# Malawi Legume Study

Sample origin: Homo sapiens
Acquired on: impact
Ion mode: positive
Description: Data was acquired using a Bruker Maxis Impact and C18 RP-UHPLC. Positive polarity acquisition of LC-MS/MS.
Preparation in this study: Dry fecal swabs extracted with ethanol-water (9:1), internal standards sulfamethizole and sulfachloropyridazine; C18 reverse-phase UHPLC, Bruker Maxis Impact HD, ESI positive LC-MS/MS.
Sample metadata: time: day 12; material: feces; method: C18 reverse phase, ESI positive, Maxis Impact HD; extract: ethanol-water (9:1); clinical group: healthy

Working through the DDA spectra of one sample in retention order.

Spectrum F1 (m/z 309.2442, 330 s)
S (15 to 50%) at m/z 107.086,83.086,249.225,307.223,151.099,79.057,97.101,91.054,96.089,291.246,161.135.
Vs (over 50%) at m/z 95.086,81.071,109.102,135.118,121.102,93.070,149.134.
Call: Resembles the [M+H-H2O]+ spectrum of Avocadene 2-acetate (C=CCCCCCCCCCCCC(O)CC(CO)OC(C)=O, m/z 311.2581); the precursor differs by -H2. (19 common, 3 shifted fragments) That gives C19H33O3+. The scaffold is a hypothesis.
Annotated peaks: 81.071 C6H9+ | 83.086 C6H11+ | 91.054 C7H7+ | 93.070 C7H9+ | 95.086 C7H11+ | 107.086 C8H11+ | 109.102 C8H13+ | 121.102 C9H13+ | 135.118 C10H15+ | 149.134 C11H17+ | 161.135 C12H17+ | 249.225 C17H29O+ loss of C2H4O2

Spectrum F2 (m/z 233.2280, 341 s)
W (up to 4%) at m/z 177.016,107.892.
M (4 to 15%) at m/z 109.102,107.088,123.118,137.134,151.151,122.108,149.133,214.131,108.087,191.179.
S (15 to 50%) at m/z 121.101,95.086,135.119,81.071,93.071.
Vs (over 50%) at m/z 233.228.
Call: Composition C17H29+; not identified further. (p = 0.99).
Annotated peaks: 81.071 C6H9+ | 93.071 C7H9+ | 95.086 C7H11+ | 107.088 C8H11+ | 109.102 C8H13+ | 121.101 C9H13+ | 123.118 C9H15+ | 135.119 C10H15+ loss of C7H14 | 137.134 C10H17+ loss of C7H12 | 149.133 C11H17+ loss of C6H12 | 151.151 C11H19+ loss of C6H10 | 191.179 C14H23+ loss of C3H6 | 233.228 C17H29+ (precursor)
Candidates for C17H30O [M+H-H2O]+, with the chance of each: C=CCCCCCC(O)C=CC=CCCCCC (in silico): 6% | C=CCCCCCC=CC=CC(O)CCCCC (in silico): 5% | something else: 89%

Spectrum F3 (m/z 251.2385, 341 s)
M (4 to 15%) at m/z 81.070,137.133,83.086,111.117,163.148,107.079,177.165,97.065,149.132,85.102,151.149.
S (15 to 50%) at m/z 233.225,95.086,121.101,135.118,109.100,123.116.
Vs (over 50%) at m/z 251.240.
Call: Composition C17H31O+; not identified further. (p = 1.00).
Annotated peaks: 81.070 C6H9+ | 83.086 C6H11+ | 85.102 C6H13+ | 95.086 C7H11+ | 97.065 C6H9O+ | 109.100 C8H13+ | 111.117 C8H15+ | 121.101 C9H13+ | 123.116 C9H15+ | 135.118 C10H15+ | 137.133 C10H17+ | 149.132 C11H17+ | 151.149 C11H19+ | 163.148 C12H19+ loss of C5H12O | 177.165 C13H21+ loss of C4H10O | 233.225 C17H29+ loss of H2O | 251.240 C17H31O+ (precursor)

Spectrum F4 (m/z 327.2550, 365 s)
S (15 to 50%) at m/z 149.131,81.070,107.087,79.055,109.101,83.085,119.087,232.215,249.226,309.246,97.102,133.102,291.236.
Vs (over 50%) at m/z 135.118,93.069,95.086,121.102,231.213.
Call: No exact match. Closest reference: Avocadene 2-acetate, C=CCCCCCCCCCCCC(O)CC(CO)OC(C)=O ([M+H]+ 329.2686), shifted by -2.0157 (-H2). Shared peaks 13, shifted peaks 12. Ion C19H35O4+, neutral C19H34O4. Treat the relationship as a lead only.
Annotated peaks: 79.055 C6H7+ | 81.070 C6H9+ | 83.085 C6H11+ | 93.069 C7H9+ | 95.086 C7H11+ | 97.102 C7H13+ | 107.087 C8H11+ | 109.101 C8H13+ | 119.087 C9H11+ | 121.102 C9H13+ | 133.102 C10H13+ | 135.118 C10H15+ | 149.131 C11H17+ | 231.213 C17H27+ loss of C2H8O4

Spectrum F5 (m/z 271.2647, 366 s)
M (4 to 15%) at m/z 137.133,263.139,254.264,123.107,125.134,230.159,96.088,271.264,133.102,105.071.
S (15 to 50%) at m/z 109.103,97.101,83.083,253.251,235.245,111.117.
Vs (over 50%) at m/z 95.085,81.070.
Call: Composition C17H35O2+; not identified further. (p = 1.00).
Annotated peaks: 81.070 C6H9+ | 95.085 C7H11+ | 97.101 C7H13+ | 109.103 C8H13+ | 111.117 C8H15+ | 125.134 C9H17+ | 137.133 C10H17+ | 235.245 C17H31+ loss of 2 H2O | 253.251 C17H33O+ loss of H2O | 271.264 C17H35O2+ (precursor)

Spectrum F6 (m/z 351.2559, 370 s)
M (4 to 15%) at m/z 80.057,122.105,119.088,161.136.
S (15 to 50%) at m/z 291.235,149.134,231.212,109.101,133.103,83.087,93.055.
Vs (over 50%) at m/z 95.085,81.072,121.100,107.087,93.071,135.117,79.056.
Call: Composition C21H35O4+; not identified further. (p = 0.97).
Annotated peaks: 79.056 C6H7+ | 81.072 C6H9+ | 83.087 C6H11+ | 93.055 C3H9O3+ | 93.071 C7H9+ | 95.085 C7H11+ | 107.087 C8H11+ | 109.101 C8H13+ | 119.088 C9H11+ | 121.100 C9H13+ | 133.103 C10H13+ | 135.117 C10H15+ | 149.134 C11H17+ | 231.212 C17H27+ | 291.235 C19H31O2+ loss of C2H4O2

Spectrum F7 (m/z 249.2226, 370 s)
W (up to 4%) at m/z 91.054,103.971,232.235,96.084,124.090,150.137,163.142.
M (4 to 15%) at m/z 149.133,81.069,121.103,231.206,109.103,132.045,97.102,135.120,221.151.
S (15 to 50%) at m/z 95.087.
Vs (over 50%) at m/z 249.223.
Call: Composition C17H29O+; not identified further. (p = 0.91).
Annotated peaks: 81.069 C6H9+ | 91.054 C7H7+ | 95.087 C7H11+ | 97.102 C7H13+ | 109.103 C8H13+ | 121.103 C9H13+ | 149.133 C11H17+ | 249.223 C17H29O+ (precursor)

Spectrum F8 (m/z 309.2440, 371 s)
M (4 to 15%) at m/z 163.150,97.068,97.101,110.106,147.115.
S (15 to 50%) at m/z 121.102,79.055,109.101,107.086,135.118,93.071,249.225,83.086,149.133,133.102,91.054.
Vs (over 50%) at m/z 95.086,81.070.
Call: Best ion formula, uncertain: C19H33O3+. (p = 0.80).
Annotated peaks: 79.055 C6H7+ | 81.070 C6H9+ | 83.086 C6H11+ | 91.054 C7H7+ | 93.071 C7H9+ | 95.086 C7H11+ | 97.101 C7H13+ | 107.086 C8H11+ | 109.101 C8H13+ | 121.102 C9H13+ | 133.102 C10H13+ | 135.118 C10H15+ | 149.133 C11H17+ | 163.150 C12H19+ | 249.225 C17H29O+ loss of C2H4O2

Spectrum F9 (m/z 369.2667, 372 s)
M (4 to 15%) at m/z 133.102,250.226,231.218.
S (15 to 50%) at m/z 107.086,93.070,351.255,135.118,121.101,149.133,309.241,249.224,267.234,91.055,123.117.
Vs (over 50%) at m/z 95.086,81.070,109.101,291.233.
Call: C21H37O5+; most likely C21H36O5 as [M+H]+. No structure assigned. (p = 0.76).
Annotated peaks: 81.070 C6H9+ | 91.055 C7H7+ | 93.070 C7H9+ | 95.086 C7H11+ | 107.086 C8H11+ | 109.101 C8H13+ | 121.101 C9H13+ | 123.117 C9H15+ | 133.102 C10H13+ | 135.118 C10H15+ | 149.133 C11H17+ | 249.224 C17H29O+ | 267.234 C17H31O2+ | 291.233 C19H31O2+ loss of C2H6O3 | 309.241 C19H33O3+ loss of C2H4O2 | 351.255 C21H35O4+ loss of H2O
Candidates for C21H36O5 [M+H]+, with the chance of each: 1,4r-diacetoxy-2r-hydroxy-n-heptadec-16-yne, C#CCCCCCCCCCCCC(CC(O)COC(C)=O)OC(C)=O: 14% | something else: 86%

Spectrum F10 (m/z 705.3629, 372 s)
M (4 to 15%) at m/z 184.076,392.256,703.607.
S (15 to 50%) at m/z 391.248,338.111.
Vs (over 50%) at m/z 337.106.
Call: No confident match or formula.

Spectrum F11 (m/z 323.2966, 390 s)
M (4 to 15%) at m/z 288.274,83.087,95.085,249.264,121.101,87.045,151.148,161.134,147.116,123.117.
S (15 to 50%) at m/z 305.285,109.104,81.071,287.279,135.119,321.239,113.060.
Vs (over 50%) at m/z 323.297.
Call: Composition C21H39O2+; not identified further. (p = 0.99).
Annotated peaks: 81.071 C6H9+ | 83.087 C6H11+ | 87.045 C4H7O2+ | 95.085 C7H11+ | 109.104 C8H13+ | 113.060 C6H9O2+ | 121.101 C9H13+ | 123.117 C9H15+ | 135.119 C10H15+ | 147.116 C11H15+ | 151.148 C11H19+ | 161.134 C12H17+ | 305.285 C21H37O+ loss of H2O | 323.297 C21H39O2+ (precursor)

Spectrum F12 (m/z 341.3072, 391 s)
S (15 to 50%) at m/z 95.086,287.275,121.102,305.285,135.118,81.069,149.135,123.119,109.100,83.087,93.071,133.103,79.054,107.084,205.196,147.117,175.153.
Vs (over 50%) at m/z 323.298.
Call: Composition C21H41O3+; not identified further. (p = 1.00).
Annotated peaks: 79.054 C6H7+ | 81.069 C6H9+ | 83.087 C6H11+ | 93.071 C7H9+ | 95.086 C7H11+ | 107.084 C8H11+ | 121.102 C9H13+ | 123.119 C9H15+ | 133.103 C10H13+ | 135.118 C10H15+ | 147.117 C11H15+ | 149.135 C11H17+ | 287.275 C21H35+ loss of 3 H2O | 305.285 C21H37O+ loss of 2 H2O | 323.298 C21H39O2+ loss of H2O
